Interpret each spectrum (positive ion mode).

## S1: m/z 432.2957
> 86.0602/145 [C4H8NO+]
> 87.0441/73 [C4H7O2+]
> 130.1226/83 [C7H16NO+]
> 198.1488/819 [C11H20NO2+]
> 216.1595/999 [C11H22NO3+]
> 414.2841/42 [C22H40NO6+ (loss of H2O)]
> 432.2961/157 [C22H42NO7+ precursor]
ID: Tentative composition C22H42NO7+. Confidence 0.90. It comes off at 3.7 min.

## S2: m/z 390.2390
> 70.0654/999 [C4H8N+]
> 72.0080/52 [C2H2NO2+]
> 86.0603/155 [C4H8NO+]
> 86.0966/95 [C5H12N+]
> 104.0706/683 [C4H10NO2+]
> 120.0808/234 [C8H10N+]
> 136.0622/72
> 144.0809/65 [C10H10N+]
> 156.1383/203 [C9H18NO+]
> 174.1490/629 [C9H20NO2+]
> 204.1610/90
> 205.9133/61
> 217.1334/260 [C13H17N2O+]
> 228.8564/68
> 243.1701/468 [C12H23N2O3+]
> 245.1279/120 [C14H17N2O2+]
> 249.2926/69
ID: C21H32N3O4+; most likely C21H31N3O4 as [M+H]+. No structure assigned. Likely class: Polypeptides. Confidence 0.96. It comes off at 3.7 min.
Structure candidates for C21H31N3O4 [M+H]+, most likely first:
  COC(=O)C(CC(C)C)NC(=O)C1CCCN1C(=O)C(N)Cc1ccccc1 (in silico) 0.12
  CCC(C)C(NC(=O)C1CCCN1C(=O)C(N)Cc1ccccc1)C(=O)OC (in silico) 0.06
  not listed 0.82

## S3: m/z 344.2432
> 57.0703/356 [C4H9+]
> 60.0448/999 [C2H6NO+]
> 67.0545/161 [C5H7+]
> 70.0655/227 [C4H8N+]
> 74.0603/222 [C3H8NO+]
> 85.0649/622 [C5H9O+]
> 93.0701/192 [C7H9+]
> 95.0856/189 [C7H11+]
> 107.0856/168 [C8H11+]
> 109.1013/242 [C8H13+]
> 121.1010/230
> 125.0960/226 [C8H13O+]
> 128.1070/484 [C7H14NO+]
> 139.1112/175 [C9H15O+]
> 141.0906/206 [C8H13O2+]
> 153.0910/226 [C9H13O2+]
> 154.1227/287 [C9H16NO+]
> 167.1062/196 [C10H15O2+]
> 172.1334/296 [C9H18NO2+]
> 184.1333/239 [C10H18NO2+]
> 208.1341/366
> 226.1438/437 [C12H20NO3+]
> 244.1538/720 [C12H22NO4+]
> 290.2113/286 [C18H28NO2+ (loss of 3 H2O)]
> 291.1949/444 [C18H27O3+ (loss of 2 H2O + NH3)]
> 308.2220/205 [C18H30NO3+ (loss of 2 H2O)]
> 326.2331/200 [C18H32NO4+ (loss of H2O)]
> 344.2433/579 [C18H34NO5+ precursor]
ID: Tentative composition C18H34NO5+. Confidence 0.78. It comes off at 3.7 min.

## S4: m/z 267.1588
> 57.0705/94 [C4H9+]
> 67.0547/111 [C5H7+]
> 79.0546/97 [C6H7+]
> 81.0338/98 [C5H5O+]
> 81.0698/145 [C6H9+]
> 87.0443/108 [C4H7O2+]
> 91.0545/110 [C7H7+]
> 93.0699/114 [C7H9+]
> 95.0493/129 [C6H7O+]
> 95.0855/113 [C7H11+]
> 105.0696/86 [C8H9+]
> 107.0856/122 [C8H11+]
> 109.1015/90 [C8H13+]
> 111.0440/93 [C6H7O2+]
> 111.0802/174 [C7H11O+]
> 119.0855/146 [C9H11+]
> 120.0811/83
> 121.1010/154
> 123.0803/93 [C8H11O+]
> 135.1164/95
> 147.0806/109 [C10H11O+]
> 147.1168/128
> 151.0744/119 [C9H11O2+]
> 163.1111/108 [C11H15O+]
> 167.0701/77 [C9H11O3+]
> 193.0860/109 [C11H13O3+ (loss of C4H10O)]
> 249.1475/88 [C15H21O3+ (loss of H2O)]
> 267.1576/999 [C15H23O4+ precursor]
ID: Formula C15H22O4 ([M+H]+), rings plus double bonds: 5. No structure assigned. It comes off at 3.7 min.

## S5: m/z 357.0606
> 285.0392/999 [C15H9O6+ (loss of C3H4O2)]
> 303.0499/397 [C15H11O7+ (loss of C3H2O)]
> 339.0495/322 [C18H11O7+ (loss of H2O)]
ID: The ion is C18H13O8+. Confidence 1.00. It comes off at 3.7 min.

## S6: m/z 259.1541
> 55.0547/183 [C4H7+]
> 57.0340/129 [C3H5O+]
> 67.0546/106 [C5H7+]
> 69.0338/55 [C4H5O+]
> 79.0545/78 [C6H7+]
> 81.0701/59 [C6H9+]
> 83.0856/187 [C6H11+]
> 93.0700/79 [C7H9+]
> 97.1012/677 [C7H13+]
> 107.0855/241 [C8H11+]
> 125.0961/999 [C8H13O+]
> 135.0804/177 [C9H11O+]
> 153.0909/154 [C9H13O2+]
> 157.1225/46 [C9H17O2+]
> 171.1016/111
> 189.1120/376
> 203.1276/332 [C10H19O4+ (loss of C3H4O)]
> 259.1538/323 [C13H23O5+ precursor]
ID: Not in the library, but it fragments like Diethyl 2-methyl-3-oxosuccinate (CCOC(=O)C(=O)C(C)C(=O)OCC) offset by +56.0626 = +C4H8. That gives C13H22O5 ([M+H]+). Treat the relationship as a lead only. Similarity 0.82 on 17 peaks. It comes off at 3.8 min.

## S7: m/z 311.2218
> 55.0547/176 [C4H7+]
> 57.0704/216 [C4H9+]
> 67.0546/354 [C5H7+]
> 69.0701/213 [C5H9+]
> 71.0858/417 [C5H11+]
> 79.0544/208 [C6H7+]
> 81.0701/502 [C6H9+]
> 83.0856/219 [C6H11+]
> 91.0542/223 [C7H7+]
> 93.0699/321 [C7H9+]
> 95.0492/271 [C6H7O+]
> 95.0855/505 [C7H11+]
> 97.0647/182 [C6H9O+]
> 99.0805/301 [C6H11O+]
> 107.0854/235 [C8H11+]
> 109.1012/354 [C8H13+]
> 119.0854/171 [C9H11+]
> 121.1012/174
> 125.0960/174 [C8H13O+]
> 135.1166/166
> 139.1117/294 [C9H15O+]
> 151.1118/450 [C10H15O+]
> 155.0704/552
> 155.1062/227
> 165.1277/256 [C11H17O+]
> 183.1742/233
> 275.2000/405 [C18H27O2+ (loss of 2 H2O)]
> 293.2114/999 [C18H29O3+ (loss of H2O)]
ID: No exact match. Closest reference: FA 18:3;O ([M+H]+ 295.2268), shifted by +15.9949 (+O). So [M+H]+ of C18H30O4. The scaffold is a hypothesis. It comes off at 3.8 min.

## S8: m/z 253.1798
> 57.0703/717 [C4H9+]
> 67.0545/315 [C5H7+]
> 69.0702/167 [C5H9+]
> 71.0494/296 [C4H7O+]
> 71.0858/338 [C5H11+]
> 81.0699/539 [C6H9+]
> 83.0855/173 [C6H11+]
> 91.0542/149 [C7H7+]
> 93.0698/155 [C7H9+]
> 95.0854/414 [C7H11+]
> 97.0648/999 [C6H9O+]
> 105.0697/172 [C8H9+]
> 107.0853/138 [C8H11+]
> 109.1012/363 [C8H13+]
> 111.0804/350 [C7H11O+]
> 119.0854/206 [C9H11+]
> 123.1166/141 [C9H15+]
> 127.1116/222 [C8H15O+]
> 133.1011/304
> 141.1273/242 [C9H17O+]
> 175.1481/258 [C13H19+ (loss of C2H6O3)]
> 183.1743/552 [C12H23O+ (loss of C3H2O2)]
> 193.1583/251 [C13H21O+ (loss of C2H4O2)]
> 207.1745/119 [C14H23O+ (loss of CH2O2)]
> 211.1687/161 [C13H23O2+ (loss of C2H2O)]
> 225.1850/122 [C14H25O2+ (loss of CO)]
> 235.1694/147 [C15H23O2+ (loss of H2O)]
> 235.2050/148
ID: The ion is C15H25O3+. Confidence 1.00. It comes off at 3.8 min.

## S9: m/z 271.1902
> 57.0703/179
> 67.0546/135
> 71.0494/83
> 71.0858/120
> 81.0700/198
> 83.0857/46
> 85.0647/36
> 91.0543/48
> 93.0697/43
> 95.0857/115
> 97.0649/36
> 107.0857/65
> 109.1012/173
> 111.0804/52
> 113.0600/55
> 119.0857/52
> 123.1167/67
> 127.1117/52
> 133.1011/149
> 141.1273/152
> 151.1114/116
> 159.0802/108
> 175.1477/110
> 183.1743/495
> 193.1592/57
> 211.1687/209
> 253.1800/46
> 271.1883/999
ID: Unassigned. It comes off at 3.8 min.

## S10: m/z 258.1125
> 67.0545/23 [C5H7+]
> 104.1065/18
> 122.0599/58 [C7H8NO+]
> 134.0596/17 [C8H8NO+]
> 138.0910/24 [C8H12NO+]
> 150.0910/23 [C9H12NO+]
> 157.1006/14 [C12H13+]
> 160.0753/21 [C10H10NO+ (loss of C5H6O2)]
> 162.0548/27 [C9H8NO2+ (loss of C6H8O)]
> 164.0705/145 [C9H10NO2+ (loss of C6H6O)]
> 169.0878/15
> 174.0546/19 [C10H8NO2+ (loss of C5H8O)]
> 174.0916/31 [C11H12NO+ (loss of C4H4O2)]
> 174.1273/40 [C12H16N+ (loss of C3O3)]
> 184.1120/24 [C13H14N+ (loss of C2H2O3)]
> 188.1061/29 [C12H14NO+ (loss of C3H2O2)]
> 190.0856/18 [C11H12NO2+ (loss of C4H4O)]
> 201.0781/14
> 202.0862/38 [C12H12NO2+ (loss of C3H4O)]
> 202.1225/130 [C13H16NO+ (loss of C2O2)]
> 212.1070/47 [C14H14NO+ (loss of CH2O2)]
> 213.1115/25
> 215.0934/14
> 229.0922/23
> 230.1168/220 [C14H16NO2+ (loss of CO)]
> 230.1369/78
> 243.1095/40
> 258.1116/999 [C15H16NO3+ precursor]
ID: The ion is C15H16NO3+. Confidence 0.99. It comes off at 3.8 min.

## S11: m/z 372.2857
> 60.0560/75
> 72.0810/56 [C4H10N+]
> 86.0964/999 [C5H12N+]
> 91.8672/48
> 146.1175/152 [C7H16NO2+]
> 160.1332/69 [C8H18NO2+]
> 185.1649/82 [C10H21N2O+]
> 199.1804/319 [C11H23N2O+]
> 227.1754/124 [C12H23N2O2+]
> 311.2357/41
> 372.2837/76 [C19H38N3O4+ precursor]
ID: C19H38N3O4+; most likely C19H37N3O4 as [M+H]+. No structure assigned. Confidence 0.97. It comes off at 3.9 min.

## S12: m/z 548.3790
> 58.0656/54 [C3H8N+]
> 60.0811/40 [C3H10N+]
> 144.1019/77 [C7H14NO2+]
> 236.1491/999 [C10H22NO5+]
> 372.2385/41 [C19H34NO6+]
> 390.2483/194 [C19H36NO7+]
> 430.2802/79 [C22H40NO7+]
> 494.3456/89
> 512.3577/187 [C28H50NO7+ (loss of 2 H2O)]
> 530.3674/91 [C28H52NO8+ (loss of H2O)]
ID: C28H54NO9+; most likely C28H53NO9 as [M+H]+. No structure assigned. Confidence 0.96. It comes off at 3.9 min.

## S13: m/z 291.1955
> 67.0546/152 [C5H7+]
> 79.0544/200 [C6H7+]
> 81.0699/236 [C6H9+]
> 83.0857/146 [C6H11+]
> 91.0541/153 [C7H7+]
> 93.0698/222 [C7H9+]
> 95.0855/246 [C7H11+]
> 105.0699/190 [C8H9+]
> 107.0855/262 [C8H11+]
> 109.0647/151 [C7H9O+]
> 109.1010/136 [C8H13+]
> 119.0855/257 [C9H11+]
> 121.1009/122
> 123.0805/164 [C8H11O+]
> 131.0854/249
> 133.1012/201
> 135.0801/241 [C9H11O+]
> 145.1010/190
> 147.0803/125 [C10H11O+]
> 147.1168/372
> 149.0960/189 [C10H13O+]
> 157.1013/130 [C12H13+]
> 171.1165/135 [C13H15+]
> 233.1532/281
> 255.1743/122
> 259.1078/214
> 273.1850/506 [C18H25O2+ (loss of H2O)]
> 291.1948/999 [C18H27O3+ precursor]
ID: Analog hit: FA 18:4;O | [M+H-H2O]+ | delta +15.9949 | +O. Ion formula C18H27O3+. Likely change: an extra oxygen (hydroxylated or oxidized form). The formula is firmer than the structure. It comes off at 3.9 min.

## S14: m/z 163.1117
> 55.0183/98 [C3H3O+]
> 55.0547/32 [C4H7+]
> 57.0340/42 [C3H5O+]
> 67.0546/106 [C5H7+ (loss of C6H8O)]
> 69.0338/39 [C4H5O+ (loss of C7H10)]
> 69.0702/53 [C5H9+ (loss of C6H6O)]
> 79.0544/290 [C6H7+ (loss of C5H8O)]
> 81.0336/32 [C5H5O+ (loss of C6H10)]
> 81.0700/132 [C6H9+ (loss of C5H6O)]
> 91.0542/130 [C7H7+ (loss of C4H8O)]
> 93.0698/448 [C7H9+ (loss of C4H6O)]
> 95.0491/93 [C6H7O+ (loss of C5H8)]
> 95.0854/150 [C7H11+ (loss of C4H4O)]
> 105.0335/35
> 105.0698/185 [C8H9+ (loss of C3H6O)]
> 107.0490/163 [C7H7O+ (loss of C4H8)]
> 107.0854/403 [C8H11+ (loss of C3H4O)]
> 117.0698/268 [C9H9+ (loss of C2H6O)]
> 119.0490/36
> 119.0855/160 [C9H11+ (loss of C2H4O)]
> 121.0647/137 [C8H9O+ (loss of C3H6)]
> 121.1011/126
> 130.0776/59 [C10H10+•]
> 133.1011/54
> 135.0804/77 [C9H11O+ (loss of C2H4)]
> 135.1167/310
> 145.1011/531
> 163.1116/999 [C11H15O+ precursor]
ID: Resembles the [M+H-2H2O]+ spectrum of Dihydrojasmonic Acid (CCCCCC1C(=O)CCC1CC(=O)O, m/z 177.1274); the precursor differs by -CH2. Ion formula C11H15O+. The scaffold is a hypothesis. It comes off at 3.9 min.

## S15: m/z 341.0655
> 269.0442/999 [C15H9O5+ (loss of C3H4O2)]
> 287.0547/842 [C15H11O6+ (loss of C3H2O)]
> 323.0547/874 [C18H11O6+ (loss of H2O)]
> 341.0654/42 [C18H13O7+ precursor]
ID: The ion is C18H13O7+. Confidence 1.00. It comes off at 3.9 min.

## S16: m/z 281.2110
> 57.0703/507 [C4H9+]
> 67.0545/254 [C5H7+]
> 69.0702/143 [C5H9+]
> 71.0858/156 [C5H11+]
> 79.0543/166 [C6H7+]
> 81.0700/437 [C6H9+]
> 93.0698/253 [C7H9+]
> 95.0855/481 [C7H11+]
> 97.0647/282 [C6H9O+]
> 101.0596/200 [C5H9O2+]
> 105.0697/185 [C8H9+]
> 109.1011/242 [C8H13+]
> 111.0440/220 [C6H7O2+]
> 113.0596/232 [C6H9O2+]
> 119.0854/394 [C9H11+]
> 123.0803/181 [C8H11O+]
> 125.0595/154 [C7H9O2+]
> 127.1116/237 [C8H15O+]
> 129.0545/197 [C6H9O3+]
> 133.1011/271
> 137.0960/321 [C9H13O+]
> 161.1324/185 [C12H17+]
> 169.1585/203 [C11H21O+]
> 217.1950/204 [C16H25+ (loss of CH2O2 + H2O)]
> 235.2056/805 [C16H27O+ (loss of CH2O2)]
> 245.1898/148 [C17H25O+ (loss of 2 H2O)]
> 263.2003/999 [C17H27O2+ (loss of H2O)]
> 281.2108/817 [C17H29O3+ precursor]
ID: The ion is C17H29O3+. Confidence 1.00. It comes off at 3.9 min.

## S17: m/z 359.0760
> 269.0442/743 [C15H9O5+ (loss of C3H6O3)]
> 287.0547/559 [C15H11O6+ (loss of C3H4O2)]
> 323.0548/999 [C18H11O6+ (loss of 2 H2O)]
> 341.0652/65 [C18H13O7+ (loss of H2O)]
ID: The ion is C18H15O8+. Confidence 1.00. It comes off at 4.0 min.

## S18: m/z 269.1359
> 55.0184/112 [C3H3O+]
> 57.0340/84 [C3H5O+]
> 57.0703/193 [C4H9+]
> 67.0545/216 [C5H7+]
> 69.0701/83 [C5H9+]
> 71.0494/294 [C4H7O+]
> 79.0545/129 [C6H7+]
> 81.0700/307 [C6H9+]
> 83.0856/82 [C6H11+]
> 93.0699/179 [C7H9+]
> 95.0491/143 [C6H7O+]
> 95.0855/170 [C7H11+]
> 97.0648/999 [C6H9O+]
> 107.0854/163 [C8H11+]
> 109.0646/138 [C7H9O+]
> 109.1014/99 [C8H13+]
> 111.0804/210 [C7H11O+]
> 121.1010/81
> 127.1115/98 [C8H15O+]
> 131.0490/147 [C9H7O+]
> 135.1168/76
> 149.1324/122 [C11H17+]
> 157.0649/78
> 170.0924/83
> 183.1745/80
> 213.0546/76
> 251.2006/213
> 269.1349/513 [C12H22NaO5+ precursor]
ID: The ion is C12H22NaO5+. Another ion of the same compound would help confirm this. Confidence 0.93. It comes off at 4.0 min.

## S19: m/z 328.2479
> 71.0494/48 [C4H7O+]
> 81.0700/40 [C6H9+]
> 95.0855/112 [C7H11+]
> 130.1226/999 [C7H16NO+]
> 166.1226/236 [C10H16NO+]
> 184.1331/832 [C10H18NO2+]
> 202.1436/514 [C10H20NO3+]
> 273.0389/75
> 274.0426/363
> 292.0529/86
> 293.2107/71 [C18H29O3+ (loss of H2O + NH3)]
> 310.2380/56 [C18H32NO3+ (loss of H2O)]
> 328.2492/58 [C18H34NO4+ precursor]
ID: The ion is C18H34NO4+. Confidence 0.98. It comes off at 4.0 min.

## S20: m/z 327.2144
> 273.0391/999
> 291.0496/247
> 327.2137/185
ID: No confident match or formula. It comes off at 4.0 min.

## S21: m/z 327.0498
> 273.0392/999 [C14H9O6+ (loss of C3H2O)]
> 291.0497/244
> 327.0497/202 [C17H11O7+ precursor]
ID: The ion is C17H11O7+. Another ion of the same compound would help confirm this. Confidence 0.94. It comes off at 4.0 min.

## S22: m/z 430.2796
> 60.0447/50 [C2H6NO+]
> 86.0601/139 [C4H8NO+]
> 86.0965/85 [C5H12N+]
> 87.0441/338 [C4H7O2+]
> 95.0855/45 [C7H11+]
> 98.0600/284 [C5H8NO+]
> 112.0759/77 [C6H10NO+]
> 116.0705/122 [C5H10NO2+]
> 125.0961/47 [C8H13O+]
> 126.0546/66 [C6H8NO2+]
> 128.0706/192 [C6H10NO2+]
> 137.0958/48 [C9H13O+]
> 146.0810/261 [C6H12NO3+]
> 149.0961/44 [C10H13O+]
> 158.1176/96 [C8H16NO2+]
> 184.1332/134 [C10H18NO2+]
> 198.1485/172 [C11H20NO2+]
> 202.1438/123 [C10H20NO3+]
> 216.1593/187 [C11H22NO3+]
> 226.1442/71 [C12H20NO3+]
> 244.1542/999 [C12H22NO4+]
> 252.1598/73 [C14H22NO3+]
> 258.1704/120 [C13H24NO4+]
> 288.1802/106 [C14H26NO5+]
> 316.1757/126 [C15H26NO6+]
> 330.1908/417 [C16H28NO6+]
> 412.2668/97
> 430.2794/346 [C22H40NO7+ precursor]
ID: Tentative composition C22H40NO7+. Confidence 0.89. It comes off at 4.0 min.

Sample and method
Source given for the study: environmental samples
Instrument: Q Exactive
This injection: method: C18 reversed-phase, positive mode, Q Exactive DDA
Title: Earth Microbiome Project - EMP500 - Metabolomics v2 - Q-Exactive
